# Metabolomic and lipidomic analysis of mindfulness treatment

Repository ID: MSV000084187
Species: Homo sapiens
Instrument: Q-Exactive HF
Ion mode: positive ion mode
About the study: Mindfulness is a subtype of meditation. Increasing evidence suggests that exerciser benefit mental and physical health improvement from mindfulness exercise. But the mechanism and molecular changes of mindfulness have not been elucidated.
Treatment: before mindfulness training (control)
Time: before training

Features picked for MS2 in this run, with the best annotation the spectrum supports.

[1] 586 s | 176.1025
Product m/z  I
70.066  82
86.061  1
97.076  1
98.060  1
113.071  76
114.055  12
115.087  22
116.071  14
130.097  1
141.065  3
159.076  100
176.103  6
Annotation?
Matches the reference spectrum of Citrulline. Formula C6H13N3O3, ion [M+H]+, structure C(CCNC(N)=O)C(N)C(=O)O. Class: Carboxylic acids and derivatives.
Annotated peaks: m/z 176.103 precursor | m/z 159.076 C6H11N2O3+ loss of NH3 | m/z 141.065 C6H9N2O2+ loss of H2O + NH3 | m/z 130.097 C5H12N3O+ loss of CH2O2 | m/z 116.071 C5H10NO2+ loss of CH4N2O | m/z 115.087 C5H11N2O+ loss of CH3NO2 | m/z 114.055 C5H8NO2+ loss of CH6N2O | m/z 113.071 C5H9N2O+ loss of CH5NO2 | m/z 97.076 C5H9N2+ loss of CH5NO3 | m/z 86.061 C4H8NO+ loss of C2H6N2O2 | m/z 70.066 C4H8N+

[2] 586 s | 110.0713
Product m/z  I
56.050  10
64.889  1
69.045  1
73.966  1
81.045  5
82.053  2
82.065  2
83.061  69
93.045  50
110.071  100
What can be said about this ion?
Ion C5H8N3+, likely [M+H]+ of C5H7N3; structure open.
Annotated peaks: m/z 110.071 precursor | m/z 93.045 C5H5N2+ loss of NH3 | m/z 83.061 C4H7N2+ loss of HCN | m/z 81.045 C4H5N2+ loss of CH3N | m/z 56.050 C3H6N+ loss of C2H2N2
Candidates for C5H7N3 [M+H]+, with the chance of each: 2-(1H-imidazol-5-yl)ethenamine, NC=Cc1cnc[nH]1 0.07 | 3,4-diaminopyridine, N=c1cc[nH]cc1N 0.04 | something else 0.89

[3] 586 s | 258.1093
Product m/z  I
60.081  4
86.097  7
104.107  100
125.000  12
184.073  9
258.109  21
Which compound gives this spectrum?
Glycero-3-phosphocholine, C8H20NO6P, [M+H]+, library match (level 2). SMILES C(COP(=O)([O-])OCC(O)CO)[N+](C)(C)C. Compound class: Lipids and lipid-like molecules > Glycerophospholipids.
Annotated peaks: m/z 258.109 precursor | m/z 184.073 C5H15NO4P+ loss of C3H6O2 | m/z 125.000 C2H6O4P+ | m/z 104.107 C5H14NO+ | m/z 86.097 C5H12N+ | m/z 60.081 C3H10N+

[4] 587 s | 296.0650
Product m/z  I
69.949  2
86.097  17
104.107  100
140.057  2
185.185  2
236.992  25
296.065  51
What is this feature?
Glycero-3-phosphocholine, C[N+](C)(C)CCOP(=O)([O-])OCC(O)CO; C8H20NO6P, [M+K]+. No standard was run. Class: Glycerophospholipids.
Annotated peaks: m/z 296.065 precursor | m/z 236.992 C5H11KO6P+ loss of C3H9N | m/z 104.107 C5H14NO+ choline | m/z 86.097 C5H12N+
Candidates for C8H20NO6P [M+K]+, with the chance of each: Glycero-3-phosphocholine, C[N+](C)(C)CCOP(=O)([O-])OCC(O)CO 0.95 | something else 0.05

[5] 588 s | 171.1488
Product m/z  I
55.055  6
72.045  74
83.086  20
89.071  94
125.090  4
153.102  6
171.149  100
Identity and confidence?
Ion C9H19N2O+, likely [M+H]+ of C9H18N2O; structure open.
Annotated peaks: m/z 171.149 precursor | m/z 89.071 C3H9N2O+ loss of C6H10 | m/z 83.086 C6H11+ loss of C3H8N2O | m/z 72.045 C3H6NO+ loss of C6H13N | m/z 55.055 C4H7+
Candidates for C9H18N2O [M+H]+, with the chance of each: 3-Cyclohexyl-1,1-dimethylurea, CN(C)C(=O)NC1CCCCC1 0.28 | something else 0.72

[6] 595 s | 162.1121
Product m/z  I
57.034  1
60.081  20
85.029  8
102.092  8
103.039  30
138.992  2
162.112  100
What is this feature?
The ion is C7H16NO3+.
Annotated peaks: m/z 162.112 precursor | m/z 103.039 C4H7O3+ loss of C3H9N | m/z 102.092 C5H12NO+ loss of C2H4O2 | m/z 85.029 C4H5O2+ loss of C3H11NO | m/z 60.081 C3H10N+

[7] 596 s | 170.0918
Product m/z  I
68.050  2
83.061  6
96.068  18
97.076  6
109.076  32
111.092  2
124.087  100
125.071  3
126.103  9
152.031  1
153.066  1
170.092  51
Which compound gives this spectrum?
Ion C7H12N3O2+, likely [M+H]+ of C7H11N3O2; structure open. Class: Carboxylic acids and derivatives.
Annotated peaks: m/z 170.092 precursor | m/z 126.103 C6H12N3+ loss of CO2 | m/z 124.087 C6H10N3+ loss of CH2O2 | m/z 109.076 C6H9N2+ loss of CH3NO2 | m/z 97.076 C5H9N2+ loss of C2H3NO2 | m/z 83.061 C4H7N2+ loss of C3H5NO2
Candidates for C7H11N3O2 [M+H]+, with the chance of each: 3-methylhistidine, Cn1cncc1CC(N)C(=O)O 0.29 | 1-Methyl-L-histidine, Cn1cnc(CC(N)C(=O)O)c1 0.19 | something else 0.52

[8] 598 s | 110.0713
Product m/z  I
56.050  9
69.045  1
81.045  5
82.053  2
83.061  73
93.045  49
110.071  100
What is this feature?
Ion C5H8N3+, likely [M+H]+ of C5H7N3; structure open.
Annotated peaks: m/z 110.071 precursor | m/z 93.045 C5H5N2+ loss of NH3 | m/z 83.061 C4H7N2+ loss of HCN | m/z 81.045 C4H5N2+ loss of CH3N | m/z 56.050 C3H6N+ loss of C2H2N2
Candidates for C5H7N3 [M+H]+, with the chance of each: 2-(1H-imidazol-5-yl)ethenamine, NC=Cc1cnc[nH]1 0.07 | 3,4-diaminopyridine, N=c1cc[nH]cc1N 0.04 | something else 0.89

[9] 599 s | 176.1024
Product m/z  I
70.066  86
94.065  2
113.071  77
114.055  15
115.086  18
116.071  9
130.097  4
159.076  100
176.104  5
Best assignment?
Level 2: Citrulline | C6H13N3O3 | [M+H]+ | NC(=O)NCCCC(N)C(=O)O.
Annotated peaks: m/z 176.104 precursor | m/z 159.076 C6H11N2O3+ loss of NH3 | m/z 116.071 C5H10NO2+ loss of CH4N2O | m/z 115.086 C5H11N2O+ loss of CH3NO2 | m/z 114.055 C5H8NO2+ loss of CH6N2O | m/z 113.071 C5H9N2O+ loss of CH5NO2 | m/z 70.066 C4H8N+

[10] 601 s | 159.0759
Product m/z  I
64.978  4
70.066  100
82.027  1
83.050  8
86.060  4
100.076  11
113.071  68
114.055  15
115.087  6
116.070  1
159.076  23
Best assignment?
The ion is C6H11N2O3+. Class: Carboxylic acids and derivatives.
Annotated peaks: m/z 159.076 precursor | m/z 115.087 C5H11N2O+ loss of CO2 | m/z 114.055 C5H8NO2+ loss of CH3NO | m/z 113.071 C5H9N2O+ loss of CH2O2 | m/z 100.076 C5H10NO+ loss of CHNO2 | m/z 83.050 C5H7O+ loss of CH4N2O2 | m/z 70.066 C4H8N+ loss of C2H3NO3

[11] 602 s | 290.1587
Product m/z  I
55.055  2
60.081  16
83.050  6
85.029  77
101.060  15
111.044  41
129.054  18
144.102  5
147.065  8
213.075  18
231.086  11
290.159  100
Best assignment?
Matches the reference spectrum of CAR 6:1;O2: C13H23NO6, ion [M+H]+.
Annotated peaks: m/z 290.159 precursor | m/z 231.086 C10H15O6+ loss of C3H9N | m/z 213.075 C10H13O5+ loss of C3H11NO | m/z 144.102 C7H14NO2+ | m/z 129.054 C6H9O3+ | m/z 111.044 C6H7O2+ | m/z 101.060 C5H9O2+ | m/z 85.029 C4H5O2+ | m/z 83.050 C5H7O+ | m/z 60.081 C3H10N+ | m/z 55.055 C4H7+

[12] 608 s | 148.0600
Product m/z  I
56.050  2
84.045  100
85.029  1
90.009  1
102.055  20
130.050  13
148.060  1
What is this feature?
Level 2: glutamic acid | C5H9NO4 | [M+H]+ | NC(CCC(=O)O)C(=O)O. Class: Organic acids and derivatives / Carboxylic acids and derivatives.
Annotated peaks: m/z 148.060 precursor | m/z 130.050 C5H8NO3+ loss of H2O | m/z 102.055 C4H8NO2+ loss of CH2O2 | m/z 85.029 C4H5O2+ loss of CH5NO2 | m/z 84.045 C4H6NO+ loss of CH2O2 + H2O | m/z 56.050 C3H6N+ loss of C2H4O4

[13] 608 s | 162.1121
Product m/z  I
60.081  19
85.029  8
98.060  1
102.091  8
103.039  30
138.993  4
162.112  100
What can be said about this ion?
The ion is C7H16NO3+.
Annotated peaks: m/z 162.112 precursor | m/z 103.039 C4H7O3+ loss of C3H9N | m/z 102.091 C5H12NO+ loss of C2H4O2 | m/z 85.029 C4H5O2+ loss of C3H11NO | m/z 60.081 C3H10N+

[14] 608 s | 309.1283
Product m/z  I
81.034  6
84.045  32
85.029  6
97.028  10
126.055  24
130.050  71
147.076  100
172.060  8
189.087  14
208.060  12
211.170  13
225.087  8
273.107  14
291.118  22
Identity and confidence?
Ion C11H21N2O8+, likely [M+H]+ of C11H20N2O8; structure open. Class: Carboxylic acids and derivatives.
Annotated peaks: m/z 291.118 C11H19N2O7+ loss of H2O | m/z 273.107 C11H17N2O6+ loss of 2 H2O | m/z 225.087 C10H13N2O4+ loss of CH8O4 | m/z 208.060 C10H10NO4+ | m/z 189.087 C7H13N2O4+ | m/z 172.060 C7H10NO4+ | m/z 147.076 C5H11N2O3+ | m/z 130.050 C5H8NO3+ | m/z 126.055 C6H8NO2+ | m/z 97.028 C5H5O2+ | m/z 85.029 C4H5O2+ | m/z 84.045 C4H6NO+ | m/z 81.034 C5H5O+
Candidates for C11H20N2O8 [M+H]+, with the chance of each: NC(=O)CCC(NCC1(O)OCC(O)C(O)C1O)C(=O)O 0.12 | NC(=O)CCC(NCC(=O)C(O)C(O)C(O)CO)C(=O)O 0.10 | NC(=O)CCC(NC(C=O)C(O)C(O)C(O)CO)C(=O)O (in silico) 0.09 | NC(=O)CCC(NC1OC(CO)C(O)C(O)C1O)C(=O)O 0.05 | something else 0.64

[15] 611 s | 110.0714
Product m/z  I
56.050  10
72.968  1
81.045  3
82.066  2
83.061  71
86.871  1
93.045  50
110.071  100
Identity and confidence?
Ion C5H8N3+, likely [M+H]+ of C5H7N3; structure open.
Annotated peaks: m/z 110.071 precursor | m/z 93.045 C5H5N2+ loss of NH3 | m/z 83.061 C4H7N2+ loss of HCN | m/z 56.050 C3H6N+ loss of C2H2N2
Candidates for C5H7N3 [M+H]+, with the chance of each: 2-(1H-imidazol-5-yl)ethenamine, NC=Cc1cnc[nH]1 0.07 | 3,4-diaminopyridine, N=c1cc[nH]cc1N 0.04 | something else 0.89

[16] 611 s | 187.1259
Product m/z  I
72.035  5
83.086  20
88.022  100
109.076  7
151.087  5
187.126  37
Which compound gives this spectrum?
Ion C9H19N2S+, likely [M+H]+ of C9H18N2S; structure open.
Annotated peaks: m/z 187.126 precursor | m/z 109.076 C6H9N2+ loss of C3H10S | m/z 88.022 C3H6NS+ loss of C6H13N | m/z 83.086 C6H11+
Candidates for C9H18N2S [M+H]+, with the chance of each: 3-cyclohexyl-1,1-dimethylthiourea, CN(C)C(=S)NC1CCCCC1 0.22 | 3-butyl-2,3,6,7-tetrahydro-1,4-thiazepin-5-amine, CCCCC1CSCCC(N)=N1 0.04 | something else 0.74

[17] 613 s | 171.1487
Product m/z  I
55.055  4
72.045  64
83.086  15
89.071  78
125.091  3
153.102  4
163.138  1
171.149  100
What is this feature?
Ion C9H19N2O+, likely [M+H]+ of C9H18N2O; structure open.
Annotated peaks: m/z 171.149 precursor | m/z 89.071 C3H9N2O+ loss of C6H10 | m/z 83.086 C6H11+ loss of C3H8N2O | m/z 72.045 C3H6NO+ loss of C6H13N | m/z 55.055 C4H7+
Candidates for C9H18N2O [M+H]+, with the chance of each: 3-Cyclohexyl-1,1-dimethylurea, CN(C)C(=O)NC1CCCCC1 0.28 | something else 0.72

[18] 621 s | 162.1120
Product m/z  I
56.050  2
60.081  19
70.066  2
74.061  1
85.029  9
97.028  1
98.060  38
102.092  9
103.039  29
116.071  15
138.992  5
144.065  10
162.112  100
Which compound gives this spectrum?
The ion is C7H16NO3+.
Annotated peaks: m/z 162.112 precursor | m/z 116.071 C5H10NO2+ loss of C2H6O | m/z 103.039 C4H7O3+ loss of C3H9N | m/z 102.092 C5H12NO+ loss of C2H4O2 | m/z 98.060 C5H8NO+ loss of C2H8O2 | m/z 85.029 C4H5O2+ loss of C3H11NO | m/z 70.066 C4H8N+ loss of C3H8O3 | m/z 60.081 C3H10N+ | m/z 56.050 C3H6N+

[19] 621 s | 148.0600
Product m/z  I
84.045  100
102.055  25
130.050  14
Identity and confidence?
glutamic acid, NC(CCC(=O)O)C(=O)O; C5H9NO4, [M+H]+. No standard was run. Class: Carboxylic acids and derivatives.
Annotated peaks: m/z 130.050 C5H8NO3+ loss of H2O | m/z 102.055 C4H8NO2+ loss of CH2O2 | m/z 84.045 C4H6NO+ loss of CH2O2 + H2O
Candidates for C5H9NO4 [M+H]+, with the chance of each: glutamic acid, NC(CCC(=O)O)C(=O)O 0.94 | something else 0.06

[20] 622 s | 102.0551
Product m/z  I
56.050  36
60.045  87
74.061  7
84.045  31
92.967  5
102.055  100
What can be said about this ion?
The ion is C4H8NO2+. Possibly formed in the source.
Annotated peaks: m/z 102.055 precursor | m/z 84.045 C4H6NO+ loss of H2O | m/z 74.061 C3H8NO+ loss of CO | m/z 60.045 C2H6NO+ loss of C2H2O | m/z 56.050 C3H6N+ loss of CH2O2

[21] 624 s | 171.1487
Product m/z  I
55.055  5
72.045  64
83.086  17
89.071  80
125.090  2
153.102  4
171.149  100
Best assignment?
Ion C9H19N2O+, likely [M+H]+ of C9H18N2O; structure open.
Annotated peaks: m/z 171.149 precursor | m/z 89.071 C3H9N2O+ loss of C6H10 | m/z 83.086 C6H11+ loss of C3H8N2O | m/z 72.045 C3H6NO+ loss of C6H13N | m/z 55.055 C4H7+
Candidates for C9H18N2O [M+H]+, with the chance of each: 3-Cyclohexyl-1,1-dimethylurea, CN(C)C(=O)NC1CCCCC1 0.28 | something else 0.72

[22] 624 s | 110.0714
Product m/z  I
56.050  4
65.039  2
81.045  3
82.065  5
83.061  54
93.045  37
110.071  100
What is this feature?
Ion C5H8N3+, likely [M+H]+ of C5H7N3; structure open.
Annotated peaks: m/z 110.071 precursor | m/z 93.045 C5H5N2+ loss of NH3 | m/z 83.061 C4H7N2+ loss of HCN | m/z 81.045 C4H5N2+ loss of CH3N | m/z 56.050 C3H6N+ loss of C2H2N2
Candidates for C5H7N3 [M+H]+, with the chance of each: 2-(1H-imidazol-5-yl)ethenamine, NC=Cc1cnc[nH]1 0.07 | 3,4-diaminopyridine, N=c1cc[nH]cc1N 0.04 | something else 0.89

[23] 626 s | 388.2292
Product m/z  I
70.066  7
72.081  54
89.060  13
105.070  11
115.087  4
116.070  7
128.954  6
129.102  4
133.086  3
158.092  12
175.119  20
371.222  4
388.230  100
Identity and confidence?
Ion C15H30N7O5+, likely [M+H]+ of C15H29N7O5; structure open.
Annotated peaks: m/z 388.230 precursor | m/z 175.119 C6H15N4O2+ | m/z 158.092 C6H12N3O2+ | m/z 133.086 C6H13O3+ | m/z 129.102 C6H13N2O+ | m/z 116.070 C5H10NO2+ | m/z 115.087 C5H11N2O+ | m/z 105.070 C8H9+ | m/z 89.060 C4H9O2+ | m/z 72.081 C4H10N+ | m/z 70.066 C4H8N+

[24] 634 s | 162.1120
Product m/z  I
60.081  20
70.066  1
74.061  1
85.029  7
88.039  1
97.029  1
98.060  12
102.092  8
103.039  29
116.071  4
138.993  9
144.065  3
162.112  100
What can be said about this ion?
The ion is C7H16NO3+.
Annotated peaks: m/z 162.112 precursor | m/z 116.071 C5H10NO2+ loss of C2H6O | m/z 103.039 C4H7O3+ loss of C3H9N | m/z 102.092 C5H12NO+ loss of C2H4O2 | m/z 98.060 C5H8NO+ loss of C2H8O2 | m/z 85.029 C4H5O2+ loss of C3H11NO | m/z 60.081 C3H10N+

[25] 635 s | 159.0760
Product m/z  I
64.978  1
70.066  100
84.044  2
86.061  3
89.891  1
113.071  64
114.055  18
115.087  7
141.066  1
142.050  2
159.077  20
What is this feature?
Ion C6H11N2O3+, likely [M+H]+ of C6H10N2O3; structure open. Class: Carboxylic acids and derivatives.
Annotated peaks: m/z 159.077 precursor | m/z 115.087 C5H11N2O+ loss of CO2 | m/z 114.055 C5H8NO2+ loss of CH3NO | m/z 113.071 C5H9N2O+ loss of CH2O2 | m/z 70.066 C4H8N+ loss of C2H3NO3
Candidates for C6H10N2O3 [M+H]+, with the chance of each: NC(CCCN=C=O)C(=O)O (in silico) 0.09 | 2-oxo-1,3-diazepane-4-carboxylic acid, O=C1NCCCC(C(=O)O)N1 0.07 | something else 0.84

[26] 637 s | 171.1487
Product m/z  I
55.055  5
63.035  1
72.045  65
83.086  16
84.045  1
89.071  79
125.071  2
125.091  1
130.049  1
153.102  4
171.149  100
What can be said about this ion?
Ion C9H19N2O+, likely [M+H]+ of C9H18N2O; structure open.
Annotated peaks: m/z 171.149 precursor | m/z 89.071 C3H9N2O+ loss of C6H10 | m/z 83.086 C6H11+ loss of C3H8N2O | m/z 72.045 C3H6NO+ loss of C6H13N | m/z 55.055 C4H7+
Candidates for C9H18N2O [M+H]+, with the chance of each: 3-Cyclohexyl-1,1-dimethylurea, CN(C)C(=O)NC1CCCCC1 0.28 | something else 0.72

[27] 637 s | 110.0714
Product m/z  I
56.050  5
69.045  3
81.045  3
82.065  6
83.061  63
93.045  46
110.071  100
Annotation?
Ion C5H8N3+, likely [M+H]+ of C5H7N3; structure open.
Annotated peaks: m/z 110.071 precursor | m/z 93.045 C5H5N2+ loss of NH3 | m/z 83.061 C4H7N2+ loss of HCN | m/z 81.045 C4H5N2+ loss of CH3N | m/z 69.045 C3H5N2+ loss of C2H3N | m/z 56.050 C3H6N+ loss of C2H2N2
Candidates for C5H7N3 [M+H]+, with the chance of each: 2-(1H-imidazol-5-yl)ethenamine, NC=Cc1cnc[nH]1 0.07 | 3,4-diaminopyridine, N=c1cc[nH]cc1N 0.04 | something else 0.89

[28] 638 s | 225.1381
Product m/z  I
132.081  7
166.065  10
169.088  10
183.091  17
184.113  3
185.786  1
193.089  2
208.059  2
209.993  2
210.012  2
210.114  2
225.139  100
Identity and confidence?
Ion C15H17N2+, likely [M+H]+ of C15H16N2; structure open.
Annotated peaks: m/z 225.139 precursor | m/z 193.089 C14H11N+• | m/z 184.113 C13H14N+ loss of C2H3N | m/z 183.091 C12H11N2+ loss of C3H6 | m/z 169.088 C12H11N+• | m/z 166.065 C12H8N+ loss of C3H9N | m/z 132.081 C9H10N+ loss of C6H7N

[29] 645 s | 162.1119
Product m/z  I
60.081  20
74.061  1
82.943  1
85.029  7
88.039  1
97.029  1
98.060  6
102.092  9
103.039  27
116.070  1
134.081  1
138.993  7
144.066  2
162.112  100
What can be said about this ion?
The ion is C7H16NO3+.
Annotated peaks: m/z 162.112 precursor | m/z 103.039 C4H7O3+ loss of C3H9N | m/z 102.092 C5H12NO+ loss of C2H4O2 | m/z 98.060 C5H8NO+ loss of C2H8O2 | m/z 85.029 C4H5O2+ loss of C3H11NO | m/z 60.081 C3H10N+

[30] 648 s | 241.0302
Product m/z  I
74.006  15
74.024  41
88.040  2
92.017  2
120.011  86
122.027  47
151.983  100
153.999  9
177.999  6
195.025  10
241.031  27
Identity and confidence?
[M+H]+ of Cystine (C6H12N2O4S2); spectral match. NC(CSSCC(N)C(=O)O)C(=O)O.
Annotated peaks: m/z 241.031 precursor | m/z 195.025 C5H11N2O2S2+ loss of CH2O2 | m/z 177.999 C5H8NO2S2+ loss of CH5NO2 | m/z 153.999 C3H8NO2S2+ loss of C3H5NO2 | m/z 151.983 C3H6NO2S2+ loss of C3H7NO2 | m/z 122.027 C3H8NO2S+ | m/z 120.011 C3H6NO2S+ | m/z 92.017 C2H6NOS+ | m/z 88.040 C3H6NO2+ | m/z 74.024 C2H4NO2+ | m/z 74.006 C2H4NS+

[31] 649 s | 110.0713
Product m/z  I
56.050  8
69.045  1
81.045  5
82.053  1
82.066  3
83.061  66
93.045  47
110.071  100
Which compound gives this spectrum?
Ion C5H8N3+, likely [M+H]+ of C5H7N3; structure open.
Annotated peaks: m/z 110.071 precursor | m/z 93.045 C5H5N2+ loss of NH3 | m/z 83.061 C4H7N2+ loss of HCN | m/z 81.045 C4H5N2+ loss of CH3N | m/z 56.050 C3H6N+ loss of C2H2N2
Candidates for C5H7N3 [M+H]+, with the chance of each: 2-(1H-imidazol-5-yl)ethenamine, NC=Cc1cnc[nH]1 0.07 | 3,4-diaminopyridine, N=c1cc[nH]cc1N 0.04 | something else 0.89

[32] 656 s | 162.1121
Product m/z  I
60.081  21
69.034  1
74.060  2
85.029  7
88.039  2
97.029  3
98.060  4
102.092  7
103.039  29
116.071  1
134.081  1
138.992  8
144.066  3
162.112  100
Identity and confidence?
The ion is C7H16NO3+.
Annotated peaks: m/z 162.112 precursor | m/z 134.081 C5H12NO3+ loss of C2H4 | m/z 103.039 C4H7O3+ loss of C3H9N | m/z 102.092 C5H12NO+ loss of C2H4O2 | m/z 98.060 C5H8NO+ loss of C2H8O2 | m/z 88.039 C3H6NO2+ loss of C4H10O | m/z 85.029 C4H5O2+ loss of C3H11NO | m/z 74.060 C3H8NO+ loss of C4H8O2 | m/z 60.081 C3H10N+

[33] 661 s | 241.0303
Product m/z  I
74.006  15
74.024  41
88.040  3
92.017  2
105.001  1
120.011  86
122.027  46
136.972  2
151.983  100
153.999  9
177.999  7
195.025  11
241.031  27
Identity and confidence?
Neutral formula C6H12N2O4S2 ([M+H]+); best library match Cystine, SMILES NC(CSSCC(N)C(=O)O)C(=O)O. (Carboxylic acids and derivatives).
Annotated peaks: m/z 241.031 precursor | m/z 195.025 C5H11N2O2S2+ loss of CH2O2 | m/z 177.999 C5H8NO2S2+ loss of CH5NO2 | m/z 153.999 C3H8NO2S2+ loss of C3H5NO2 | m/z 151.983 C3H6NO2S2+ loss of C3H7NO2 | m/z 136.972 C3H5O2S2+ | m/z 122.027 C3H8NO2S+ | m/z 120.011 C3H6NO2S+ | m/z 105.001 C3H5O2S+ | m/z 92.017 C2H6NOS+ | m/z 88.040 C3H6NO2+ | m/z 74.024 C2H4NO2+ | m/z 74.006 C2H4NS+
